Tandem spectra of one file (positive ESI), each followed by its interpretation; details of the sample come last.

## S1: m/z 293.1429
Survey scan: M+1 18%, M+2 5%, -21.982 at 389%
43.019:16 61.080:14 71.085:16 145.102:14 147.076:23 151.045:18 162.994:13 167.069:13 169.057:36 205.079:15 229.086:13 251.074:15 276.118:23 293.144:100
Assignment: Composition C13H22N2NaO4+; not identified further. Likely class: Carboxylic acids and derivatives. Another ion of the same compound would help confirm this. Elutes at 8.6 min. Energy setting: 20.
Fragment ions: 293.144: C13H22N2NaO4+ precursor | 276.118: C13H19NNaO4+ (loss of NH3) | 169.057: C5H10N2NaO3+ | 167.069: C9H11O3+ | 151.045: C5H8N2NaO2+ | 145.102: C11H13+ | 71.085: C5H11+ | 43.019: C2H3O+

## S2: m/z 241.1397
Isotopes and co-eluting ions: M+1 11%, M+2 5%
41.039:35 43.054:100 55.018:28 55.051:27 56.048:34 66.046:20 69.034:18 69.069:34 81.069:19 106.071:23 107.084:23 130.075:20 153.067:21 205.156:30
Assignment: Composition C13H21O4+; not identified further. May be an in-source fragment. Elutes at 8.3 min. Energy setting: 20.
Fragment ions: 153.067: C12H9+ (loss of CH12O4) | 107.084: C8H11+ | 81.069: C6H9+ | 69.069: C5H9+ | 69.034: C4H5O+ | 55.018: C3H3O+ | 43.054: C3H7+ | 41.039: C3H5+

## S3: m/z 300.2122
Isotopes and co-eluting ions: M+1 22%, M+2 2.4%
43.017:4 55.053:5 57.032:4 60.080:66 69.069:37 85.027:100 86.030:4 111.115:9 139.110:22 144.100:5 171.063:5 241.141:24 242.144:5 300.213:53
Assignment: Composition C16H30NO4+; not identified further. Likely class: Fatty Acyls. Elutes at 8.4 min. Energy setting: 20.
Fragment ions: 300.213: C16H30NO4+ precursor | 241.141: C13H21O4+ (loss of C3H9N) | 171.063: C8H11O4+ | 144.100: C7H14NO2+ | 139.110: C9H15O+ | 111.115: C8H15+ | 85.027: C4H5O2+ | 69.069: C5H9+ | 60.080: C3H10N+ | 57.032: C3H5O+ | 55.053: C4H7+ | 43.017: C2H3O+

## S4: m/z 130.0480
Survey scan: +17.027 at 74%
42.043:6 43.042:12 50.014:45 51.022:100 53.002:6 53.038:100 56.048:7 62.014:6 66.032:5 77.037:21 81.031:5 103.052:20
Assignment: C5H8NO3+; most likely C5H7NO3 as [M+H]+. No structure assigned. Likely class: Carboxylic acids and derivatives. Elutes at 8.6 min. Energy setting: 20.
Fragment ions: 66.032: C4H4N+ (loss of CH2O2 + H2O) | 56.048: C3H6N+ (loss of C2H2O3) | 53.038: C4H5+ (loss of CH3NO3) | 53.002: C3HO+ (loss of C2H7NO2) | 51.022: C4H3+ (loss of CH5NO3)
Chance of each structure for C5H7NO3 [M+H]+: Pyroglutamic acid, O=C1CCC(C(=O)O)N1: 10% | 4-hydroxy-2,3-dihydro-1H-pyrrole-2-carboxylic acid, O=C(O)C1CC(O)=CN1: 4% | not listed: 86%

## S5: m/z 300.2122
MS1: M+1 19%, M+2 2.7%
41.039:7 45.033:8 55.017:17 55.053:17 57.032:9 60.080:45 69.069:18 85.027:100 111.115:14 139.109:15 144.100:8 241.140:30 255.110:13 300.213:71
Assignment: Composition C16H30NO4+; not identified further. Likely class: Fatty Acyls. Elutes at 8.6 min. Energy setting: 20.
Fragment ions: 300.213: C16H30NO4+ precursor | 241.140: C13H21O4+ (loss of C3H9N) | 144.100: C7H14NO2+ | 111.115: C8H15+ | 85.027: C4H5O2+ | 69.069: C5H9+ | 60.080: C3H10N+ | 57.032: C3H5O+ | 55.053: C4H7+ | 55.017: C3H3O+ | 45.033: C2H5O+ | 41.039: C3H5+

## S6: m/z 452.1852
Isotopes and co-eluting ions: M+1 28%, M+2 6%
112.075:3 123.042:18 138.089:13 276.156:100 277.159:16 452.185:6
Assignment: C22H30NO9+; most likely C22H29NO9 as [M+H]+. No structure assigned. Likely class: Organooxygen compounds. Elutes at 8.5 min. Energy setting: 20.
Fragment ions: 452.185: C22H30NO9+ precursor | 276.156: C16H22NO3+ | 138.089: C8H12NO+ | 123.042: C7H7O2+
Chance of each structure for C22H29NO9 [M+H]+: O=C(O)C1OC(Oc2cc(CCC=CC(=O)N3CCCCC3)ccc2O)C(O)C(O)C1O (in silico): 8% | O=C(O)C1OC(Oc2ccc(CCC=CC(=O)N3CCCCC3)cc2O)C(O)C(O)C1O (in silico): 3% | not listed: 89%

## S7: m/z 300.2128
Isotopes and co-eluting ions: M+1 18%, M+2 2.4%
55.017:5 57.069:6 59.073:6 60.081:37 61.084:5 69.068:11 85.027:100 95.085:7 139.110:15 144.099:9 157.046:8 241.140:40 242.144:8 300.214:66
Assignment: Composition C16H30NO4+; not identified further. Likely class: Fatty Acyls. Elutes at 8.6 min. Energy setting: 20.
Fragment ions: 300.214: C16H30NO4+ precursor | 241.140: C13H21O4+ (loss of C3H9N) | 144.099: C7H14NO2+ | 139.110: C9H15O+ | 95.085: C7H11+ | 85.027: C4H5O2+ | 69.068: C5H9+ | 60.081: C3H10N+ | 57.069: C4H9+ | 55.017: C3H3O+

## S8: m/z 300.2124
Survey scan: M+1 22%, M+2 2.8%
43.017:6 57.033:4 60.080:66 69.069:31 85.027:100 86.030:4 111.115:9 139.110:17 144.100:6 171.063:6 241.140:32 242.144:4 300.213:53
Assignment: Composition C16H30NO4+; not identified further. Likely class: Fatty Acyls. Elutes at 8.3 min. Energy setting: 20.
Fragment ions: 300.213: C16H30NO4+ precursor | 241.140: C13H21O4+ (loss of C3H9N) | 171.063: C8H11O4+ | 144.100: C7H14NO2+ | 139.110: C9H15O+ | 111.115: C8H15+ | 85.027: C4H5O2+ | 69.069: C5H9+ | 60.080: C3H10N+ | 43.017: C2H3O+

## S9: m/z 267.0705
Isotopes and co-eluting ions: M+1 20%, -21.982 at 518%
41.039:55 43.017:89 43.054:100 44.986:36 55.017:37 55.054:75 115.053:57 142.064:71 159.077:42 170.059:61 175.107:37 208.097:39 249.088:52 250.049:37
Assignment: C13H12N2NaO3+; most likely C13H12N2O3 as [M+Na]+. No structure assigned. Likely class: Carboxylic acids and derivatives. Another ion of the same compound would help confirm this. Elutes at 8.5 min. Energy setting: 20.
Fragment ions: 250.049: C13H9NNaO3+ (loss of NH3) | 170.059: C11H8NO+ (loss of C2H4NNaO2) | 142.064: C10H8N+ | 55.054: C4H7+ | 43.054: C3H7+ | 43.017: C2H3O+ | 41.039: C3H5+

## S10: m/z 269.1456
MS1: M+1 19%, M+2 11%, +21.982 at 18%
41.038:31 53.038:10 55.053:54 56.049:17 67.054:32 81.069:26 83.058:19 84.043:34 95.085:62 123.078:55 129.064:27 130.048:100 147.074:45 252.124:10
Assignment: C13H21N2O4+; most likely C13H20N2O4 as [M+H]+. No structure assigned. Likely class: Carboxylic acids and derivatives. Elutes at 8.0 min. Energy setting: 20.
Fragment ions: 252.124: C13H18NO4+ (loss of NH3) | 147.074: C5H11N2O3+ | 130.048: C5H8NO3+ | 129.064: C5H9N2O2+ | 123.078: C8H11O+ | 95.085: C7H11+ | 84.043: C4H6NO+ | 83.058: C4H7N2+ | 81.069: C6H9+ | 67.054: C5H7+ | 56.049: C3H6N+ | 55.053: C4H7+ | 53.038: C4H5+ | 41.038: C3H5+

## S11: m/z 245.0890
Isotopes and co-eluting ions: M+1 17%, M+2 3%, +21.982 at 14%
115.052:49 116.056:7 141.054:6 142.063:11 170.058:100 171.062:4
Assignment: C13H13N2O3+; most likely C13H12N2O3 as [M+H]+. No structure assigned. Likely class: Carboxylic acids and derivatives. Elutes at 8.5 min. Energy setting: 20.
Fragment ions: 170.058: C11H8NO+ (loss of C2H5NO2) | 142.063: C10H8N+ | 141.054: C7H9O3+ | 115.052: C9H7+
Chance of each structure for C13H12N2O3 [M+H]+: Indolyl-3-acryloylglycine, O=C(O)CNC(=O)C=Cc1c[nH]c2ccccc12: 30% | 2-[3-(1H-indol-2-yl)prop-2-enoylamino]acetic acid, O=C(O)CNC(=O)C=Cc1cc2ccccc2[nH]1: 18% | not listed: 52%

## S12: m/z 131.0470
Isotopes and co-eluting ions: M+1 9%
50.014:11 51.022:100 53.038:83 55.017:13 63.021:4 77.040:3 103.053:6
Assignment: Composition C9H7O+; not identified further. May be an in-source fragment. Elutes at 8.6 min. Energy setting: 20.
Fragment ions: 103.053: C8H7+ (loss of CO) | 55.017: C3H3O+ (loss of C6H4) | 51.022: C4H3+ (loss of C5H4O)

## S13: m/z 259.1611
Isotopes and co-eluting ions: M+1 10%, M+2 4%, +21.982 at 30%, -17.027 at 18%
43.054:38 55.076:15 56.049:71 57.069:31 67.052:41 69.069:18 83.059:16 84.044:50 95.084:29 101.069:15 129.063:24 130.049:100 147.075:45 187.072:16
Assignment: C12H23N2O4+; most likely C12H22N2O4 as [M+H]+. No structure assigned. Likely class: Carboxylic acids and derivatives. Elutes at 8.1 min. Energy setting: 20.
Fragment ions: 187.072: C7H11N2O4+ (loss of C5H12) | 147.075: C5H11N2O3+ | 130.049: C5H8NO3+ | 101.069: C4H9N2O+ | 95.084: C7H11+ | 84.044: C4H6NO+ | 83.059: C4H7N2+ | 69.069: C5H9+ | 67.052: C5H7+ | 57.069: C4H9+ | 56.049: C3H6N+ | 43.054: C3H7+
Chance of each structure for C12H22N2O4 [M+H]+: Gln-C7:0, CCCCCCC(=O)NC(CCC(N)=O)C(=O)O: 7% | 4-methylhexanoylglutamine, CCC(C)CCC(=O)NC(CCC(N)=O)C(=O)O: 3% | not listed: 90%

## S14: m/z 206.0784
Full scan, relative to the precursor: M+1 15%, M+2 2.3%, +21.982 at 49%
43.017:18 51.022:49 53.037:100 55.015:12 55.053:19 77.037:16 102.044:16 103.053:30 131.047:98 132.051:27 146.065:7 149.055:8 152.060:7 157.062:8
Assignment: Composition C11H12NO3+; not identified further. Elutes at 8.6 min. Energy setting: 20.
Fragment ions: 131.047: C9H7O+ (loss of C2H5NO2) | 103.053: C8H7+ | 77.037: C6H5+ | 55.053: C4H7+ | 53.037: C4H5+ | 51.022: C4H3+ | 43.017: C2H3O+

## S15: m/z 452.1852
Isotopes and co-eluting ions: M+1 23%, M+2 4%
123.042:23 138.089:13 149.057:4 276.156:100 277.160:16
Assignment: C22H30NO9+; most likely C22H29NO9 as [M+H]+. No structure assigned. Likely class: Organooxygen compounds. Elutes at 8.7 min. Energy setting: 20.
Fragment ions: 138.089: C8H12NO+ | 123.042: C7H7O2+
Chance of each structure for C22H29NO9 [M+H]+: O=C(O)C1OC(Oc2cc(CCC=CC(=O)N3CCCCC3)ccc2O)C(O)C(O)C1O (in silico): 8% | O=C(O)C1OC(Oc2ccc(CCC=CC(=O)N3CCCCC3)cc2O)C(O)C(O)C1O (in silico): 3% | not listed: 89%

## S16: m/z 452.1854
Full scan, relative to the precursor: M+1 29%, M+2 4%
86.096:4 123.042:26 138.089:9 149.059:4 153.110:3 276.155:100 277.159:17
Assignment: Composition C22H30NO9+; not identified further. Likely class: Organooxygen compounds. Elutes at 8.7 min. Energy setting: 20.
Fragment ions: 138.089: C8H12NO+ | 123.042: C7H7O2+

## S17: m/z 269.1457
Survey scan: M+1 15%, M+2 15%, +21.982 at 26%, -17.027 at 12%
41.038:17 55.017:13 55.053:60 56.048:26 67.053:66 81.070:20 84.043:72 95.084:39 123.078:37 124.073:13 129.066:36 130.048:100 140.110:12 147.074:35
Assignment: C13H21N2O4+; most likely C13H20N2O4 as [M+H]+. No structure assigned. Likely class: Carboxylic acids and derivatives. Elutes at 8.0 min. Energy setting: 20.
Fragment ions: 147.074: C5H11N2O3+ | 130.048: C5H8NO3+ | 129.066: C5H9N2O2+ | 124.073: C7H10NO+ | 123.078: C8H11O+ | 95.084: C7H11+ | 84.043: C4H6NO+ | 81.070: C6H9+ | 67.053: C5H7+ | 56.048: C3H6N+ | 55.053: C4H7+ | 55.017: C3H3O+ | 41.038: C3H5+

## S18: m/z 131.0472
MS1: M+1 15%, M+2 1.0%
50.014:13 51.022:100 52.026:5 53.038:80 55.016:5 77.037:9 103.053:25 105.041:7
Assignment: Composition C9H7O+; not identified further. May be an in-source fragment. Elutes at 8.6 min. Energy setting: 20.
Fragment ions: 103.053: C8H7+ (loss of CO) | 77.037: C6H5+ (loss of C3H2O) | 55.016: C3H3O+ (loss of C6H4) | 51.022: C4H3+ (loss of C5H4O)

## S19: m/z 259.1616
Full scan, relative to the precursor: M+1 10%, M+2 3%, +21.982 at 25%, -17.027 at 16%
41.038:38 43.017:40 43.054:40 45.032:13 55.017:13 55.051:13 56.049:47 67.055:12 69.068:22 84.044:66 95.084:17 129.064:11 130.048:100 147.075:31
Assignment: C12H23N2O4+; most likely C12H22N2O4 as [M+H]+. No structure assigned. Likely class: Carboxylic acids and derivatives. Elutes at 8.1 min. Energy setting: 20.
Fragment ions: 147.075: C5H11N2O3+ | 130.048: C5H8NO3+ | 129.064: C5H9N2O2+ | 95.084: C7H11+ | 84.044: C4H6NO+ | 69.068: C5H9+ | 67.055: C5H7+ | 56.049: C3H6N+ | 55.017: C3H3O+ | 45.032: C2H5O+ | 43.054: C3H7+ | 43.017: C2H3O+ | 41.038: C3H5+
Chance of each structure for C12H22N2O4 [M+H]+: Gln-C7:0, CCCCCCC(=O)NC(CCC(N)=O)C(=O)O: 7% | 4-methylhexanoylglutamine, CCC(C)CCC(=O)NC(CCC(N)=O)C(=O)O: 3% | not listed: 90%

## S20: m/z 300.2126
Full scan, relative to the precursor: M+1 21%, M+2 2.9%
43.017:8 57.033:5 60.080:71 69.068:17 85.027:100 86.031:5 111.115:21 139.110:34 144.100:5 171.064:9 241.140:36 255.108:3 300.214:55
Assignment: Composition C16H30NO4+; not identified further. Likely class: Fatty Acyls. Elutes at 8.3 min. Energy setting: 20.
Fragment ions: 300.214: C16H30NO4+ precursor | 241.140: C13H21O4+ (loss of C3H9N) | 171.064: C8H11O4+ | 144.100: C7H14NO2+ | 139.110: C9H15O+ | 111.115: C8H15+ | 85.027: C4H5O2+ | 69.068: C5H9+ | 60.080: C3H10N+ | 57.033: C3H5O+ | 43.017: C2H3O+

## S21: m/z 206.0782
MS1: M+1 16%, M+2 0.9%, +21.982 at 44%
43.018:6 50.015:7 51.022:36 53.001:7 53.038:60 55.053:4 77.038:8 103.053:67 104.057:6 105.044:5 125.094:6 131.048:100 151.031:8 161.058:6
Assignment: Composition C11H12NO3+; not identified further. Elutes at 8.6 min. Energy setting: 20.
Fragment ions: 161.058: C10H9O2+ (loss of CH3NO) | 131.048: C9H7O+ (loss of C2H5NO2) | 103.053: C8H7+ | 77.038: C6H5+ | 55.053: C4H7+ | 53.038: C4H5+ | 53.001: C3HO+ | 51.022: C4H3+ | 43.018: C2H3O+

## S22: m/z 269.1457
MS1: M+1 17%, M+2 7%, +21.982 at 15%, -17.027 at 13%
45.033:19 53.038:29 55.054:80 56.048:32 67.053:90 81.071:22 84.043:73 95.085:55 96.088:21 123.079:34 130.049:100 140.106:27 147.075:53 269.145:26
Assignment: C13H21N2O4+; most likely C13H20N2O4 as [M+H]+. No structure assigned. Likely class: Carboxylic acids and derivatives. Elutes at 8.0 min. Energy setting: 20.
Fragment ions: 269.145: C13H21N2O4+ precursor | 147.075: C5H11N2O3+ | 140.106: C8H14NO+ | 130.049: C5H8NO3+ | 123.079: C8H11O+ | 95.085: C7H11+ | 84.043: C4H6NO+ | 81.071: C6H9+ | 67.053: C5H7+ | 56.048: C3H6N+ | 55.054: C4H7+ | 53.038: C4H5+ | 45.033: C2H5O+

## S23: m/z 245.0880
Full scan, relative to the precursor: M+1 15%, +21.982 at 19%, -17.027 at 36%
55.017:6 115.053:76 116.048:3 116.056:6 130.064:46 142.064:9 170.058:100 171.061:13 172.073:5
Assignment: C13H13N2O3+; most likely C13H12N2O3 as [M+H]+. No structure assigned. Likely class: Carboxylic acids and derivatives. Elutes at 8.6 min. Energy setting: 20.
Fragment ions: 170.058: C11H8NO+ (loss of C2H5NO2) | 142.064: C10H8N+ | 130.064: C9H8N+ | 115.053: C9H7+ | 55.017: C3H3O+
Chance of each structure for C13H12N2O3 [M+H]+: Indolyl-3-acryloylglycine, O=C(O)CNC(=O)C=Cc1c[nH]c2ccccc12: 30% | 2-[3-(1H-indol-2-yl)prop-2-enoylamino]acetic acid, O=C(O)CNC(=O)C=Cc1cc2ccccc2[nH]1: 18% | not listed: 52%

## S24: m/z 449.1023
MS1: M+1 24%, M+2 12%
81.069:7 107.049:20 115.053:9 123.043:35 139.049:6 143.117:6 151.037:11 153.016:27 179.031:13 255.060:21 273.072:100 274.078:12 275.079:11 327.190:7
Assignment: Composition C21H21O11+; not identified further. Elutes at 8.1 min. Energy setting: 20.
Fragment ions: 273.072: C15H13O5+ | 179.031: C9H7O4+ | 153.016: C7H5O4+ | 151.037: C8H7O3+ | 123.043: C7H7O2+ | 115.053: C9H7+ | 107.049: C7H7O+ | 81.069: C6H9+

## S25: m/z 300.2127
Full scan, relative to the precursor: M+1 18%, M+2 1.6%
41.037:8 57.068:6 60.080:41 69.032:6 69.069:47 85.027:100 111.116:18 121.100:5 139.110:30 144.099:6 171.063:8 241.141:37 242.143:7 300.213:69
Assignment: Composition C16H30NO4+; not identified further. Likely class: Fatty Acyls. Elutes at 8.3 min. Energy setting: 20.
Fragment ions: 300.213: C16H30NO4+ precursor | 241.141: C13H21O4+ (loss of C3H9N) | 171.063: C8H11O4+ | 139.110: C9H15O+ | 121.100: C9H13+ | 111.116: C8H15+ | 85.027: C4H5O2+ | 69.069: C5H9+ | 69.032: C4H5O+ | 60.080: C3H10N+ | 57.068: C4H9+ | 41.037: C3H5+

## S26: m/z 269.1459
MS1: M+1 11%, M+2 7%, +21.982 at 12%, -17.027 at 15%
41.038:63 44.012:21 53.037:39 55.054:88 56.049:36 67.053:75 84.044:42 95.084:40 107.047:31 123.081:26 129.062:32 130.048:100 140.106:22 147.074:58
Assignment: C13H21N2O4+; most likely C13H20N2O4 as [M+H]+. No structure assigned. Likely class: Carboxylic acids and derivatives. Elutes at 8.0 min. Energy setting: 20.
Fragment ions: 147.074: C5H11N2O3+ | 140.106: C8H14NO+ | 130.048: C5H8NO3+ | 123.081: C8H11O+ | 107.047: C7H7O+ | 95.084: C7H11+ | 84.044: C4H6NO+ | 67.053: C5H7+ | 56.049: C3H6N+ | 55.054: C4H7+ | 53.037: C4H5+ | 44.012: CH2NO+ | 41.038: C3H5+

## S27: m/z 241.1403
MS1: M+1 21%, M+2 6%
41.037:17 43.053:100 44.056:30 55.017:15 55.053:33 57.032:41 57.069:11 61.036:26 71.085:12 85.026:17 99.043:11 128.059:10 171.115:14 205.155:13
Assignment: Composition C13H21O4+; not identified further. May be an in-source fragment. Elutes at 8.4 min. Energy setting: 20.
Fragment ions: 99.043: C5H7O2+ | 85.026: C4H5O2+ | 71.085: C5H11+ | 57.069: C4H9+ | 57.032: C3H5O+ | 55.053: C4H7+ | 55.017: C3H3O+ | 43.053: C3H7+ | 41.037: C3H5+

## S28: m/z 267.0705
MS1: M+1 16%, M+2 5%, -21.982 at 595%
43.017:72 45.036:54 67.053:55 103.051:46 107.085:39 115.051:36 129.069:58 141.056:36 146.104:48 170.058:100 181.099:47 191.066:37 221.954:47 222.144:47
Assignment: C13H12N2NaO3+; most likely C13H12N2O3 as [M+Na]+. No structure assigned. Likely class: Carboxylic acids and derivatives. Another ion of the same compound would help confirm this. Elutes at 8.5 min. Energy setting: 20.
Fragment ions: 129.069: C10H9+ | 43.017: C2H3O+

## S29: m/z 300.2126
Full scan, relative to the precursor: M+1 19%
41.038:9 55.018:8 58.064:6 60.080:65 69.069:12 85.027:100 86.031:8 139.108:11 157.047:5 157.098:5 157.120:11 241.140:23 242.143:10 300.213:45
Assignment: Composition C16H30NO4+; not identified further. Likely class: Fatty Acyls. Elutes at 8.6 min. Energy setting: 20.
Fragment ions: 300.213: C16H30NO4+ precursor | 241.140: C13H21O4+ (loss of C3H9N) | 157.120: C9H17O2+ | 85.027: C4H5O2+ | 69.069: C5H9+ | 60.080: C3H10N+ | 58.064: C3H8N+ | 55.018: C3H3O+ | 41.038: C3H5+

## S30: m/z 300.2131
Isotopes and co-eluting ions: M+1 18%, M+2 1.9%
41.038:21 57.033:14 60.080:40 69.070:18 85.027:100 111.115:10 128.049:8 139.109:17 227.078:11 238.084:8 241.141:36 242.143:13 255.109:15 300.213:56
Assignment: Composition C16H30NO4+; not identified further. Likely class: Fatty Acyls. Elutes at 8.3 min. Energy setting: 20.
Fragment ions: 300.213: C16H30NO4+ precursor | 241.141: C13H21O4+ (loss of C3H9N) | 139.109: C9H15O+ | 128.049: C9H6N+ | 111.115: C8H15+ | 85.027: C4H5O2+ | 69.070: C5H9+ | 60.080: C3H10N+ | 57.033: C3H5O+ | 41.038: C3H5+

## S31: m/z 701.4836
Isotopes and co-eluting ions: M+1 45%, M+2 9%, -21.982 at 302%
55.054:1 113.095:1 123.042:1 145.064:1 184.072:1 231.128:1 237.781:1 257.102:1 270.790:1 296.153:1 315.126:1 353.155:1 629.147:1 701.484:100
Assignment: No confident match or formula. Elutes at 8.2 min. Energy setting: 20.

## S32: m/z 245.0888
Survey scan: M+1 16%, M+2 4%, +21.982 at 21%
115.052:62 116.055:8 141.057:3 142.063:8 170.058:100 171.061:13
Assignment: C13H13N2O3+; most likely C13H12N2O3 as [M+H]+. No structure assigned. Likely class: Carboxylic acids and derivatives. Elutes at 8.5 min. Energy setting: 20.
Fragment ions: 170.058: C11H8NO+ (loss of C2H5NO2) | 142.063: C10H8N+ | 115.052: C9H7+
Chance of each structure for C13H12N2O3 [M+H]+: Indolyl-3-acryloylglycine, O=C(O)CNC(=O)C=Cc1c[nH]c2ccccc12: 30% | 2-[3-(1H-indol-2-yl)prop-2-enoylamino]acetic acid, O=C(O)CNC(=O)C=Cc1cc2ccccc2[nH]1: 18% | not listed: 52%

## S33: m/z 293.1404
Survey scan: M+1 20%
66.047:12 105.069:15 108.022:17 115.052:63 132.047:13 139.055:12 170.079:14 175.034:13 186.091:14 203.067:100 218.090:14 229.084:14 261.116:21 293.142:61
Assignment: Unassigned. Elutes at 8.5 min. Energy setting: 20.

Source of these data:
Source: Homo sapiens
Instrument: Bruker TIMS tof MS
Sample: extract: untreated raw urine; material: urine; sample source: Urine; factor: Metabolite peak Area
Data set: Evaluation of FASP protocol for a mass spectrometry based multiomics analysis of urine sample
